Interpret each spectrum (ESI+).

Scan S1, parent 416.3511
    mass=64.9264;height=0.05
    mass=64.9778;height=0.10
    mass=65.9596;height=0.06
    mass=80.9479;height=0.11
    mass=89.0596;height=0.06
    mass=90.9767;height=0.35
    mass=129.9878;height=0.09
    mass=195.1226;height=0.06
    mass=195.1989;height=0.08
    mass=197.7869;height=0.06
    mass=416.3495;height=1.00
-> Unknown. Elutes at 8.9 min.

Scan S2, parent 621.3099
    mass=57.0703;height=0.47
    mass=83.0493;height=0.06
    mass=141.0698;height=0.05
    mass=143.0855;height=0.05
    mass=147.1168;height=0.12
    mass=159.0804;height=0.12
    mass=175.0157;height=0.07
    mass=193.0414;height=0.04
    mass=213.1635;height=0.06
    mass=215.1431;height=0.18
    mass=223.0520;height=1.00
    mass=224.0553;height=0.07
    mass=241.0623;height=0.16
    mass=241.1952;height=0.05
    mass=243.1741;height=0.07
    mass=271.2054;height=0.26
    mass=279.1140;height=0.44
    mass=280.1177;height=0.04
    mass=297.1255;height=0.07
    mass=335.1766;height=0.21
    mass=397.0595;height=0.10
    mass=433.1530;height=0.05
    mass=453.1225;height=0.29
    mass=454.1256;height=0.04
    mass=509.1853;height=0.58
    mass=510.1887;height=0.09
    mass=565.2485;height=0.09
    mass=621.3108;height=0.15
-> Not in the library, but it fragments like Bis (2,4-di-tert-butylphenyl) pentaerythritol diphosphite (CC(C)(C)c1ccc(OP2OCC3(CO2)COP(Oc2ccc(C(C)(C)C)cc2C(C)(C)C)OC3)c(C(C)(C)C)c1) offset by +15.9949 = +O. Ion C33H51O7P2+, neutral C33H50O7P2. The scaffold is a hypothesis. Elutes at 9.1 min.
Peak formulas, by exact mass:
m/z 57.0703 C4H9+
m/z 83.0493 C5H7O+
m/z 141.0698 C11H9+
m/z 143.0855 C11H11+
m/z 147.1168 C11H15+
m/z 159.0804 C11H11O+
m/z 175.0157 C6H8O4P+
m/z 213.1635 C16H21+
m/z 215.1431 C15H19O+
m/z 223.0520 C11H12O3P+
m/z 241.0623 C11H14O4P+
m/z 243.1741 C17H23O+
m/z 271.2054 C19H27O+
m/z 279.1140 C15H20O3P+
m/z 297.1255 C15H22O4P+
m/z 335.1766 C19H28O3P+
m/z 453.1225 C21H27O7P2+ (C12H24 lost)
m/z 509.1853 C25H35O7P2+ (C8H16 lost)
m/z 621.3108 C33H51O7P2+ (precursor)

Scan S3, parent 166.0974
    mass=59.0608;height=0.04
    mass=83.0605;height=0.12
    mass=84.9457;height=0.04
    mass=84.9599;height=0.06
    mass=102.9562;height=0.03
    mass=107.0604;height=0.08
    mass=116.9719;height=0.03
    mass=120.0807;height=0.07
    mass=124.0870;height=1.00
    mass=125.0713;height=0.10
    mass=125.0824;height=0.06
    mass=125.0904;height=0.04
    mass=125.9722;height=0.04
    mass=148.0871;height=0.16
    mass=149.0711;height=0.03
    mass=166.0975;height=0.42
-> Composition C8H12N3O+; not identified further. Elutes at 9.1 min.
Peak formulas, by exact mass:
m/z 59.0608 C2H7N2+ (C6H5NO lost)
m/z 83.0605 C4H7N2+ (C4H5NO lost)
m/z 107.0604 C6H7N2+ (C2H5NO lost)
m/z 124.0870 C6H10N3+ (C2H2O lost)
m/z 125.0713 C6H9N2O+ (C2H3N lost)
m/z 148.0871 C8H10N3+ (H2O lost)
m/z 166.0975 C8H12N3O+ (precursor)
